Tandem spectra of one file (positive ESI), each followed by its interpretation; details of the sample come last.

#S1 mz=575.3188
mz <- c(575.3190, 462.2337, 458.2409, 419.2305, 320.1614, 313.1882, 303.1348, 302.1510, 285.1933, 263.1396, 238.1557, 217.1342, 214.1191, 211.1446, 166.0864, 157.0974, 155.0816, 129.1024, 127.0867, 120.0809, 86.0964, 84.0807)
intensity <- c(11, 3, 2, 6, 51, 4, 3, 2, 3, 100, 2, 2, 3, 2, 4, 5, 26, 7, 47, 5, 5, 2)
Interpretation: Ion C28H43N6O7+, likely [M+H]+ of C28H42N6O7; structure open. Class: Polypeptides. (p = 0.99). RT = 4.6 min.
Peak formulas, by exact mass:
86.0964: C5H12N+
120.0809: C8H10N+
127.0867: C6H11N2O+
129.1024: C6H13N2O+
155.0816: C7H11N2O2+
157.0974: C7H13N2O2+
263.1396: C14H19N2O3+
320.1614: C16H22N3O4+
575.3190: C28H43N6O7+ precursor
Structure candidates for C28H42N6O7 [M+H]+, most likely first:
CC(C)C(NC(=O)CN)C(=O)NC(C(=O)NCC(=O)N1CCCC1C(=O)NC(Cc1ccccc1)C(=O)O)C(C)C (in silico), p=13%
CC(C)C(N)C(=O)NCC(=O)NC(C(=O)NCC(=O)N1CCCC1C(=O)NC(Cc1ccccc1)C(=O)O)C(C)C (in silico), p=4%
something else, p=83%

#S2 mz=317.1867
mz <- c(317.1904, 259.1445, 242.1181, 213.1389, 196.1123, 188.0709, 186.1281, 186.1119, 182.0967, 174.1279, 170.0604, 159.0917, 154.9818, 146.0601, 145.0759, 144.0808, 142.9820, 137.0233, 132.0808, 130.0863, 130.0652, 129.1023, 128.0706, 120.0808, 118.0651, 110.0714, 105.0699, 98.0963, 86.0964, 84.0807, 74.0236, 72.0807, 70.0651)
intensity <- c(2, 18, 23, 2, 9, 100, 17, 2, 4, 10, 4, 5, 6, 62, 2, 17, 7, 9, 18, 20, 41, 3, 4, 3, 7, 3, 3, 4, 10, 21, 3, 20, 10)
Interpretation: Ion C18H25N2O3+, likely [M+H]+ of C18H24N2O3; structure open. (p = 0.97). RT = 4.8 min.
Peak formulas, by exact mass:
70.0651: C4H8N+
72.0807: C4H10N+
84.0807: C5H10N+
86.0964: C5H12N+
98.0963: C6H12N+
118.0651: C8H8N+
130.0652: C9H8N+
130.0863: C6H12NO2+
132.0808: C9H10N+
137.0233: C7H5O3+
144.0808: C10H10N+
146.0601: C9H8NO+
159.0917: C10H11N2+
174.1279: C12H16N+
182.0967: C13H12N+
186.1281: C13H16N+
188.0709: C11H10NO2+
196.1123: C14H14N+
242.1181: C15H16NO2+ loss of C3H9NO
259.1445: C15H19N2O2+ loss of C3H6O

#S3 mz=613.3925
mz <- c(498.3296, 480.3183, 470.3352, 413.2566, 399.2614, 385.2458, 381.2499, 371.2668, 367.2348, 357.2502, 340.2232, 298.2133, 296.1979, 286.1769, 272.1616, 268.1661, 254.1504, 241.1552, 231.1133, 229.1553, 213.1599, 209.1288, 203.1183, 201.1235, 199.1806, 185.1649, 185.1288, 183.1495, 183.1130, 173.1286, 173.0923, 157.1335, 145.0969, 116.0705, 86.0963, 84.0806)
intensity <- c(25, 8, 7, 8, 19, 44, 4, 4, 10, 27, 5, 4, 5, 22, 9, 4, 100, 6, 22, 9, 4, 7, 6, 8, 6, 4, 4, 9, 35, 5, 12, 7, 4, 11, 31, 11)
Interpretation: Ion C29H53N6O8+, likely [M+H]+ of C29H52N6O8; structure open. (p = 0.99). RT = 4.8 min.
Peak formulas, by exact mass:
84.0806: C5H10N+
86.0963: C5H12N+
116.0705: C5H10NO2+
157.1335: C8H17N2O+
173.0923: C7H13N2O3+
173.1286: C8H17N2O2+
183.1130: C9H15N2O2+
183.1495: C10H19N2O+
199.1806: C11H23N2O+
201.1235: C9H17N2O3+
203.1183: C12H15N2O+
209.1288: C11H17N2O2+
229.1553: C11H21N2O3+
231.1133: C13H15N2O2+
241.1552: C12H21N2O3+
254.1504: C12H20N3O3+
268.1661: C13H22N3O3+
286.1769: C13H24N3O4+
296.1979: C15H26N3O3+
340.2232: C17H30N3O4+
357.2502: C17H33N4O4+
367.2348: C18H31N4O4+
385.2458: C18H33N4O5+
399.2614: C19H35N4O5+
480.3183: C24H42N5O5+
498.3296: C24H44N5O6+

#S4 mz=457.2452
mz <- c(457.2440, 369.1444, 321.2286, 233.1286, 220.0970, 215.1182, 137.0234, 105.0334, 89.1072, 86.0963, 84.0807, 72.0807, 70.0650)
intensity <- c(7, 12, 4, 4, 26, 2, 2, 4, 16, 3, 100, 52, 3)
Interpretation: Ion C24H33N4O5+, likely [M+H]+ of C24H32N4O5; structure open. Class: Benzene and substituted derivatives. (p = 0.94). RT = 4.6 min.
Peak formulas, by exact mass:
72.0807: C4H10N+
84.0807: C5H10N+
89.1072: C4H13N2+
105.0334: C7H5O+
220.0970: C12H14NO3+
369.1444: C20H21N2O5+ loss of C4H12N2
457.2440: C24H33N4O5+ precursor

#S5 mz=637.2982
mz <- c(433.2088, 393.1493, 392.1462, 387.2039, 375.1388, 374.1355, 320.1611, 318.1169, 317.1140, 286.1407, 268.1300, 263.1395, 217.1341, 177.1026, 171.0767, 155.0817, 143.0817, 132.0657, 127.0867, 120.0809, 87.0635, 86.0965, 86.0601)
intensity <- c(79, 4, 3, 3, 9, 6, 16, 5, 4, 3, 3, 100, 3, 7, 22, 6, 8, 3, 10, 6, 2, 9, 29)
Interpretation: Ion C32H41N6O8+, likely [M+H]+ of C32H40N6O8; structure open. (p = 0.91). RT = 4.7 min.
Peak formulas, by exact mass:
86.0601: C4H8NO+
86.0965: C5H12N+
120.0809: C8H10N+
127.0867: C6H11N2O+
143.0817: C6H11N2O2+
155.0817: C7H11N2O2+
171.0767: C7H11N2O3+
177.1026: C10H13N2O+
263.1395: C14H19N2O3+
320.1611: C16H22N3O4+
374.1355: C18H20N3O6+
433.2088: C21H29N4O6+
Structure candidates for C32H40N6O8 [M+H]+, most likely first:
NCC(=O)NC(Cc1ccccc1)C(=O)N1CC(O)CC1C(=O)NCC(=O)N1CCCC1C(=O)NC(Cc1ccccc1)C(=O)O (in silico), p=16%
something else, p=84%

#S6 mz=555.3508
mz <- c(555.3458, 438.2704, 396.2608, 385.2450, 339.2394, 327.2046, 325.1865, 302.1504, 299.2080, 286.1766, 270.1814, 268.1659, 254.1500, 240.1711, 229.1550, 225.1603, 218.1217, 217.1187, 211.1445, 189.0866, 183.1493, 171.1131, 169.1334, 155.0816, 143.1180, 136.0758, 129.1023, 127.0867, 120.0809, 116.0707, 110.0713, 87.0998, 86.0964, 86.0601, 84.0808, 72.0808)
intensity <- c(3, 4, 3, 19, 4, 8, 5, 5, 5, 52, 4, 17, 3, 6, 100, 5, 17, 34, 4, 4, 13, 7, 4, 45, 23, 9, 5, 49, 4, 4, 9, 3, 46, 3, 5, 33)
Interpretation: Ion C26H47N6O7+, likely [M+H]+ of C26H46N6O7; structure open. (p = 0.99). RT = 4.7 min.
Peak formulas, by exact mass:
72.0808: C4H10N+
84.0808: C5H10N+
86.0964: C5H12N+
110.0713: C5H8N3+
127.0867: C6H11N2O+
129.1023: C6H13N2O+
136.0758: C8H10NO+
143.1180: C7H15N2O+
155.0816: C7H11N2O2+
169.1334: C9H17N2O+
171.1131: C8H15N2O2+
183.1493: C10H19N2O+
217.1187: C9H17N2O4+
225.1603: C12H21N2O2+
229.1550: C11H21N2O3+
240.1711: C12H22N3O2+
268.1659: C13H22N3O3+
286.1766: C13H24N3O4+
299.2080: C14H27N4O3+
302.1504: C16H20N3O3+
325.1865: C15H25N4O4+
339.2394: C17H31N4O3+
385.2450: C18H33N4O5+
555.3458: C26H47N6O7+ precursor

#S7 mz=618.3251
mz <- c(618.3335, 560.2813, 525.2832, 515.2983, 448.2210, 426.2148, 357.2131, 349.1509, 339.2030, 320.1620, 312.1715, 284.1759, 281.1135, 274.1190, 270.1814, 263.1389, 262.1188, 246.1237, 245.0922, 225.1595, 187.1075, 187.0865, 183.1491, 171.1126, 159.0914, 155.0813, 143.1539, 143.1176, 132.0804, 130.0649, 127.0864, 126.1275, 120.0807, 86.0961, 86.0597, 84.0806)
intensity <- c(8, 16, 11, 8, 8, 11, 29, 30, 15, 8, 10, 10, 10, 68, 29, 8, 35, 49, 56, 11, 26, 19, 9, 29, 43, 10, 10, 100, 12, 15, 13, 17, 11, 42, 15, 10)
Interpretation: Ion C29H44N7O8+, likely [M+H]+ of C29H43N7O8; structure open. (p = 1.00). RT = 4.6 min.
Peak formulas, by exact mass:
84.0806: C5H10N+
86.0597: C4H8NO+
86.0961: C5H12N+
120.0807: C8H10N+
126.1275: C8H16N+
127.0864: C6H11N2O+
130.0649: C9H8N+
132.0804: C9H10N+
143.1176: C7H15N2O+
143.1539: C8H19N2+
155.0813: C7H11N2O2+
159.0914: C10H11N2+
171.1126: C8H15N2O2+
183.1491: C10H19N2O+
187.0865: C11H11N2O+
187.1075: C8H15N2O3+
225.1595: C12H21N2O2+
245.0922: C13H13N2O3+
246.1237: C13H16N3O2+
262.1188: C13H16N3O3+
263.1389: C14H19N2O3+
270.1814: C13H24N3O3+
274.1190: C14H16N3O3+
281.1135: C13H17N2O5+
284.1759: C17H22N3O+
312.1715: C18H22N3O2+
339.2030: C16H27N4O4+
349.1509: C16H21N4O5+
357.2131: C16H29N4O5+
426.2148: C22H28N5O4+
515.2983: C26H39N6O5+
525.2832: C27H37N6O5+ loss of C2H7NO3
560.2813: C26H38N7O7+ loss of C3H6O

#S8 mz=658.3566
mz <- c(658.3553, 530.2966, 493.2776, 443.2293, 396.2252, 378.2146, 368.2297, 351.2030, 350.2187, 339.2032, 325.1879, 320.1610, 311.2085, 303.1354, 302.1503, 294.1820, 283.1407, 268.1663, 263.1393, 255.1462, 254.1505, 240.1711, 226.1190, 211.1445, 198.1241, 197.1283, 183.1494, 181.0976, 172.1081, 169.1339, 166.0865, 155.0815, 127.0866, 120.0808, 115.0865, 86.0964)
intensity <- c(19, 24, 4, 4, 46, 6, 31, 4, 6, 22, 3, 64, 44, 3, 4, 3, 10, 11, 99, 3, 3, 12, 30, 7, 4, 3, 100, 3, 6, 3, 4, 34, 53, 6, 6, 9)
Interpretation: Ion C32H48N7O8+, likely [M+H]+ of C32H47N7O8; structure open. Class: Polypeptides. (p = 0.99). RT = 4.8 min.
Peak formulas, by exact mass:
86.0964: C5H12N+
115.0865: C5H11N2O+
120.0808: C8H10N+
127.0866: C6H11N2O+
155.0815: C7H11N2O2+
166.0865: C9H12NO2+
172.1081: C7H14N3O2+
183.1494: C10H19N2O+
211.1445: C11H19N2O2+
226.1190: C10H16N3O3+
240.1711: C12H22N3O2+
263.1393: C14H19N2O3+
268.1663: C13H22N3O3+
283.1407: C12H19N4O4+
311.2085: C15H27N4O3+
339.2032: C16H27N4O4+
351.2030: C17H27N4O4+
368.2297: C17H30N5O4+
378.2146: C18H28N5O4+
396.2252: C18H30N5O5+
493.2776: C23H37N6O6+
530.2966: C27H40N5O6+
658.3553: C32H48N7O8+ precursor

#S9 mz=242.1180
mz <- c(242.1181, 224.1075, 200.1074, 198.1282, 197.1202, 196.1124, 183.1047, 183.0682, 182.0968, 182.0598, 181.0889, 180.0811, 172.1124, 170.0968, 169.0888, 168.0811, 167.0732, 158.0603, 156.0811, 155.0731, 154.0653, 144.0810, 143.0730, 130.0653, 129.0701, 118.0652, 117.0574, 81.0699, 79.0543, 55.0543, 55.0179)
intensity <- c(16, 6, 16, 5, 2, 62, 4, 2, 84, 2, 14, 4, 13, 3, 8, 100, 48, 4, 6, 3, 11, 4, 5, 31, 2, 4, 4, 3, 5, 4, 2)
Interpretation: Composition C15H16NO2+; not identified further. (p = 0.99). RT = 4.5 min.
Peak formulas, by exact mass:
79.0543: C6H7+
130.0653: C9H8N+
144.0810: C10H10N+ loss of C5H6O2
154.0653: C11H8N+ loss of C4H8O2
156.0811: C11H10N+ loss of C4H6O2
167.0732: C12H9N+•
168.0811: C12H10N+ loss of C3H6O2
172.1124: C12H14N+ loss of C3H2O2
181.0889: C13H11N+•
182.0968: C13H12N+ loss of C2H4O2
196.1124: C14H14N+ loss of CH2O2
198.1282: C14H16N+ loss of CO2
200.1074: C13H14NO+ loss of C2H2O
224.1075: C15H14NO+ loss of H2O
242.1181: C15H16NO2+ precursor

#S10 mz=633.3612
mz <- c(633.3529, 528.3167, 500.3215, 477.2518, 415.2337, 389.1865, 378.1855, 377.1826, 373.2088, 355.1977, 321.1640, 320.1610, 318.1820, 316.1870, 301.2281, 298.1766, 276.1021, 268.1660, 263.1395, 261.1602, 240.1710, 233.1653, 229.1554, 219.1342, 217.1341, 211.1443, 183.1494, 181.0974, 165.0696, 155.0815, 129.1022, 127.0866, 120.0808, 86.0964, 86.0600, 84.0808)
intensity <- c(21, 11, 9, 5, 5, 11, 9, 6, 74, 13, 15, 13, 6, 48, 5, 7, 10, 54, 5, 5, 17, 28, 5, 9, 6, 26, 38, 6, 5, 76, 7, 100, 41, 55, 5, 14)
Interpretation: Ion C31H49N6O8+, likely [M+H]+ of C31H48N6O8; structure open. Class: Polypeptides. (p = 0.99). RT = 4.6 min.
Peak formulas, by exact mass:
84.0808: C5H10N+
86.0600: C4H8NO+
86.0964: C5H12N+
120.0808: C8H10N+
127.0866: C6H11N2O+
129.1022: C6H13N2O+
155.0815: C7H11N2O2+
165.0696: C13H9+
181.0974: C9H13N2O2+
183.1494: C10H19N2O+
211.1443: C11H19N2O2+
217.1341: C13H17N2O+
219.1342: C9H19N2O4+
229.1554: C11H21N2O3+
233.1653: C14H21N2O+
240.1710: C12H22N3O2+
261.1602: C15H21N2O2+
263.1395: C14H19N2O3+
268.1660: C13H22N3O3+
276.1021: C18H14NO2+
298.1766: C14H24N3O4+
301.2281: C19H29N2O+
316.1870: C14H26N3O5+
318.1820: C17H24N3O3+
320.1610: C16H22N3O4+
321.1640: C25H21+
355.1977: C16H27N4O5+
373.2088: C16H29N4O6+
377.1826: C18H25N4O5+
528.3167: C28H42N5O5+

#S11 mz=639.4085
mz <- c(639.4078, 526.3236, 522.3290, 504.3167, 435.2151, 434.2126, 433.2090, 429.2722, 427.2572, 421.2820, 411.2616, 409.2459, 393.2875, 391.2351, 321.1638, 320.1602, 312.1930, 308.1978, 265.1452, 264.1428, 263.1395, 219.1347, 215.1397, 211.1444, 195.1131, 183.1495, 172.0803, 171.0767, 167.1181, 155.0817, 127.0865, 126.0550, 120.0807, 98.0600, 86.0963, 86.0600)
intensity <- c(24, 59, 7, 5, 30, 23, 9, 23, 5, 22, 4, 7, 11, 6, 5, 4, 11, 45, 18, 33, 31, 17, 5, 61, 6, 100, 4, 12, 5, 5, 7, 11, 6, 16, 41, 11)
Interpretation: Ion C31H55N6O8+, likely [M+H]+ of C31H54N6O8; structure open. Class: Polypeptides. (p = 0.97). RT = 4.8 min.
Peak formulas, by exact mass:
86.0600: C4H8NO+
86.0963: C5H12N+
98.0600: C5H8NO+
120.0807: C8H10N+
126.0550: C6H8NO2+
127.0865: C6H11N2O+
155.0817: C7H11N2O2+
167.1181: C9H15N2O+
171.0767: C7H11N2O3+
183.1495: C10H19N2O+
195.1131: C10H15N2O2+
211.1444: C11H19N2O2+
215.1397: C10H19N2O3+
263.1395: C14H19N2O3+
265.1452: C16H17N4+
308.1978: C16H26N3O3+
320.1602: C16H22N3O4+
321.1638: C25H21+
391.2351: C20H31N4O4+
421.2820: C22H37N4O4+
434.2126: C16H30N6O8+•
504.3167: C26H42N5O5+
522.3290: C26H44N5O6+
526.3236: C25H44N5O7+
639.4078: C31H55N6O8+ precursor

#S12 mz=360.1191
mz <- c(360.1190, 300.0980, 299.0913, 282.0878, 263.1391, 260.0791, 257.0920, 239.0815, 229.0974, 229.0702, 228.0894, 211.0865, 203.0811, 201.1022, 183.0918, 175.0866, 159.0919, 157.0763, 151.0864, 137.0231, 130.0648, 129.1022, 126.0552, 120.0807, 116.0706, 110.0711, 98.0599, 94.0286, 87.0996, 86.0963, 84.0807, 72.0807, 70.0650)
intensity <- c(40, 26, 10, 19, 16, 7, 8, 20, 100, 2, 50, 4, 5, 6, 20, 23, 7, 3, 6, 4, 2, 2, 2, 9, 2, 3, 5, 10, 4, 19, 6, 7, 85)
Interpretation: Composition C17H18N3O6+; not identified further. This ion alone may not settle the call. (p = 0.93). RT = 4.6 min.
Peak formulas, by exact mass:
70.0650: C4H8N+
72.0807: C4H10N+
84.0807: C5H10N+
86.0963: C5H12N+
94.0286: C5H4NO+
98.0599: C5H8NO+
120.0807: C8H10N+
151.0864: C8H11N2O+
159.0919: C10H11N2+
175.0866: C10H11N2O+
183.0918: C12H11N2+
201.1022: C12H13N2O+
203.0811: C11H11N2O2+
228.0894: C13H12N2O2+•
229.0974: C13H13N2O2+
239.0815: C14H11N2O2+
257.0920: C14H13N2O3+
282.0878: C15H12N3O3+ loss of C2H6O3
300.0980: C15H14N3O4+ loss of C2H4O2
360.1190: C17H18N3O6+ precursor

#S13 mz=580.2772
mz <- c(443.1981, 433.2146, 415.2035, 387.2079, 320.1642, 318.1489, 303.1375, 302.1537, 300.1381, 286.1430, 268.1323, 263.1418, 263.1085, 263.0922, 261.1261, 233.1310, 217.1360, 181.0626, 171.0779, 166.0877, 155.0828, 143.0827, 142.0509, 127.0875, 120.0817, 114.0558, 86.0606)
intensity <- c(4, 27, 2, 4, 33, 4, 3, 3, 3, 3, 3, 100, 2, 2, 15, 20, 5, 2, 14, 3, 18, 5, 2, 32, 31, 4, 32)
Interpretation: Ion C30H38N5O7+, likely [M+H]+ of C30H37N5O7; structure open. Class: Carboxylic acids and derivatives. (p = 1.00). RT = 4.7 min.
Peak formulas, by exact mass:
86.0606: C4H8NO+
120.0817: C8H10N+
127.0875: C6H11N2O+
261.1261: C17H15N3+•
263.1418: C17H17N3+•
318.1489: C21H20NO2+
320.1642: C21H22NO2+
433.2146: C29H27N3O+•
Structure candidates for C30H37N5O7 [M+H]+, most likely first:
NC(Cc1ccccc1)C(=O)N1CC(O)CC1C(=O)NCC(=O)N1CCCC1C(=O)NC(Cc1ccccc1)C(=O)O (in silico), p=20%
NC(Cc1ccccc1)C(=O)N1CCC(O)C1C(=O)NCC(=O)N1CCCC1C(=O)NC(Cc1ccccc1)C(=O)O (in silico), p=3%
something else, p=77%

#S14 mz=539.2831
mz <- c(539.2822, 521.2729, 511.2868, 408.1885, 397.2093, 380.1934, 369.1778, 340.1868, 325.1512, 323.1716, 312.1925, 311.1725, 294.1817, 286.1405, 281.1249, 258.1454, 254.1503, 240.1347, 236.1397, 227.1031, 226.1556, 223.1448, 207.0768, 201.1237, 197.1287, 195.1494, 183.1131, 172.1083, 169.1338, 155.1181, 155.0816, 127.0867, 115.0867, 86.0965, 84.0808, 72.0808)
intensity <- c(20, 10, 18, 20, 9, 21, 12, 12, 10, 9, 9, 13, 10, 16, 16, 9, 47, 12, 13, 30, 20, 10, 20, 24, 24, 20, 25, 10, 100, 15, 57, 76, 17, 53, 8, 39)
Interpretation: Ion C24H39N6O8+, likely [M+H]+ of C24H38N6O8; structure open. (p = 0.97). RT = 4.8 min.
Peak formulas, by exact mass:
72.0808: C4H10N+
84.0808: C5H10N+
86.0965: C5H12N+
115.0867: C5H11N2O+
127.0867: C6H11N2O+
155.0816: C7H11N2O2+
155.1181: C8H15N2O+
169.1338: C9H17N2O+
172.1083: C7H14N3O2+
183.1131: C9H15N2O2+
195.1494: C11H19N2O+
197.1287: C10H17N2O2+
201.1237: C9H17N2O3+
207.0768: C10H11N2O3+
223.1448: C12H19N2O2+
226.1556: C11H20N3O2+
236.1397: C12H18N3O2+
240.1347: C11H18N3O3+
254.1503: C12H20N3O3+
258.1454: C11H20N3O4+
281.1249: C12H17N4O4+
286.1405: C12H20N3O5+
294.1817: C15H24N3O3+
311.1725: C14H23N4O4+
312.1925: C15H26N3O4+
325.1512: C14H21N4O5+
340.1868: C16H26N3O5+
369.1778: C16H25N4O6+
380.1934: C17H26N5O5+
397.2093: C18H29N4O6+
408.1885: C18H26N5O6+
511.2868: C23H39N6O7+ loss of CO
521.2729: C24H37N6O7+ loss of H2O
539.2822: C24H39N6O8+ precursor

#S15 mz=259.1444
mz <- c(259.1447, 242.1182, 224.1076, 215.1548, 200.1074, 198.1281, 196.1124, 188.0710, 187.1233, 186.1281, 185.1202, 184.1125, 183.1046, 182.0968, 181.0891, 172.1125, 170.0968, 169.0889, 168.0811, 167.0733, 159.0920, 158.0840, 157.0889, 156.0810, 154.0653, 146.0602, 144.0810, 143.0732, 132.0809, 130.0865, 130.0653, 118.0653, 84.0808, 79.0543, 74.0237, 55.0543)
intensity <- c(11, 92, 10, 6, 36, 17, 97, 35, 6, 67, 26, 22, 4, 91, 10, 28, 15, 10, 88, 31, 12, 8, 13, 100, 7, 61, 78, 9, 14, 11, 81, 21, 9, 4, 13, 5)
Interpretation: Ion C15H19N2O2+, likely [M+H]+ of C15H18N2O2; structure open. (p = 0.97). RT = 4.5 min.
Peak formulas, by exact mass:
55.0543: C4H7+
74.0237: C2H4NO2+
79.0543: C6H7+
84.0808: C5H10N+
118.0653: C8H8N+
130.0653: C9H8N+
130.0865: C6H12NO2+
132.0809: C9H10N+
144.0810: C10H10N+
146.0602: C9H8NO+
154.0653: C11H8N+
156.0810: C11H10N+
157.0889: C11H11N+•
159.0920: C10H11N2+
167.0733: C12H9N+•
168.0811: C12H10N+ loss of C3H9NO2
170.0968: C12H12N+ loss of C3H7NO2
172.1125: C12H14N+ loss of C3H5NO2
182.0968: C13H12N+ loss of C2H7NO2
184.1125: C13H14N+ loss of C2H5NO2
185.1202: C13H15N+•
186.1281: C13H16N+ loss of C2H3NO2
188.0710: C11H10NO2+ loss of C4H9N
196.1124: C14H14N+ loss of CH5NO2
198.1281: C14H16N+ loss of CH3NO2
200.1074: C13H14NO+ loss of C2H5NO
215.1548: C14H19N2+ loss of CO2
224.1076: C15H14NO+ loss of H2O + NH3
242.1182: C15H16NO2+ loss of NH3
259.1447: C15H19N2O2+ precursor
Structure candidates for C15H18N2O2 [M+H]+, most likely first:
CCCC1NC(C(=O)O)Cc2c1[nH]c1ccccc21, p=29%
CCC1(C)NC(C(=O)O)Cc2c1[nH]c1ccccc21, p=9%
CC(C)C1NC(C(=O)O)Cc2c1[nH]c1ccccc21, p=5%
something else, p=57%

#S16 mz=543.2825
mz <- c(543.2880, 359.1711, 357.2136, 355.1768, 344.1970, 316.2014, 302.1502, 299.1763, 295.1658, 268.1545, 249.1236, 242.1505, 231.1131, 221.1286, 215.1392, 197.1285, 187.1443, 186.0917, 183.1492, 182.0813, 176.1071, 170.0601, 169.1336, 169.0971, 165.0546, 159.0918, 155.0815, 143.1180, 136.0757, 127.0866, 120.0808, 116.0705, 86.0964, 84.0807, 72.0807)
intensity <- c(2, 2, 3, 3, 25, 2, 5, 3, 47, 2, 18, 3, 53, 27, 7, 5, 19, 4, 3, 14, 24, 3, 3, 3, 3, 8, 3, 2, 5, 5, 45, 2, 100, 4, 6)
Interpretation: Ion C28H39N4O7+, likely [M+H]+ of C28H38N4O7; structure open. Class: Carboxylic acids and derivatives. (p = 1.00). RT = 4.7 min.
Peak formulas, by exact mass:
72.0807: C4H10N+
84.0807: C5H10N+
86.0964: C5H12N+
120.0808: C8H10N+
127.0866: C6H11N2O+
136.0757: C8H10NO+
159.0918: C10H11N2+
176.1071: C11H14NO+
182.0813: C9H12NO3+
187.1443: C9H19N2O2+
197.1285: C10H17N2O2+
215.1392: C10H19N2O3+
221.1286: C12H17N2O2+
231.1131: C13H15N2O2+
249.1236: C13H17N2O3+
295.1658: C15H23N2O4+
302.1502: C16H20N3O3+
344.1970: C19H26N3O3+
543.2880: C28H39N4O7+ precursor
Structure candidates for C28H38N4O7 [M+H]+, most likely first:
CC(C)CC(NC(=O)C(NC(=O)C(N)Cc1ccccc1)C(C)O)C(=O)NC(Cc1ccc(O)cc1)C(=O)O (in silico), p=11%
something else, p=89%

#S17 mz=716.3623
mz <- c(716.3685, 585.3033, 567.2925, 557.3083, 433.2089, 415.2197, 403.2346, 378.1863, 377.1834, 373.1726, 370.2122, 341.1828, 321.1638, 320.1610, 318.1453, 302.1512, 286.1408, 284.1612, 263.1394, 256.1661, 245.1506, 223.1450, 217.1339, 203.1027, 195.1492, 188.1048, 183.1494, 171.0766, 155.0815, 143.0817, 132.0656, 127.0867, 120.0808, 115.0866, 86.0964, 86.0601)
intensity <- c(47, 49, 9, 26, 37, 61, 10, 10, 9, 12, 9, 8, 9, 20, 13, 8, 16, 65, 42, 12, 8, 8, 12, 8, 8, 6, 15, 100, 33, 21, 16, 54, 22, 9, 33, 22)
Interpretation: Ion C34H50N7O10+, likely [M+H]+ of C34H49N7O10; structure open. (p = 0.97). RT = 4.6 min.
Peak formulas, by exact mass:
86.0601: C4H8NO+
86.0964: C5H12N+
115.0866: C5H11N2O+
120.0808: C8H10N+
127.0867: C6H11N2O+
132.0656: C5H10NO3+
143.0817: C6H11N2O2+
155.0815: C7H11N2O2+
171.0766: C7H11N2O3+
183.1494: C10H19N2O+
195.1492: C11H19N2O+
203.1027: C8H15N2O4+
217.1339: C13H17N2O+
223.1450: C12H19N2O2+
256.1661: C12H22N3O3+
263.1394: C14H19N2O3+
341.1828: C15H25N4O5+
370.2122: C21H28N3O3+
373.1726: C15H25N4O7+
403.2346: C21H31N4O4+
415.2197: C18H31N4O7+
585.3033: C29H41N6O7+
716.3685: C34H50N7O10+ precursor

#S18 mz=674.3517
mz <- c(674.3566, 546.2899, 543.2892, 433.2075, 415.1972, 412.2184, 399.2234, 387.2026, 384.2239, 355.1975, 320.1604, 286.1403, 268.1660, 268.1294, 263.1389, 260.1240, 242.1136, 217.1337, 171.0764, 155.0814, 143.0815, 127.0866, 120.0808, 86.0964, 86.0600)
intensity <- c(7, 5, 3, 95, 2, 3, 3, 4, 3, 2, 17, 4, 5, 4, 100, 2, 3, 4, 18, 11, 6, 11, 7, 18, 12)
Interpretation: Ion C32H48N7O9+, likely [M+H]+ of C32H47N7O9; structure open. (p = 0.99). RT = 4.6 min.
Peak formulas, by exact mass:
86.0600: C4H8NO+
86.0964: C5H12N+
120.0808: C8H10N+
127.0866: C6H11N2O+
143.0815: C6H11N2O2+
155.0814: C7H11N2O2+
171.0764: C7H11N2O3+
263.1389: C14H19N2O3+
268.1660: C13H22N3O3+
320.1604: C16H22N3O4+
433.2075: C21H29N4O6+
546.2899: C22H40N7O9+
674.3566: C32H48N7O9+ precursor

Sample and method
Sample origin: Burkholderia
Mass spectrometer: Orbitrap ID-X
This injection: extract: butanol; medium: 2S4G; method: Orbitrap ID-X LC-MS/MS
Title: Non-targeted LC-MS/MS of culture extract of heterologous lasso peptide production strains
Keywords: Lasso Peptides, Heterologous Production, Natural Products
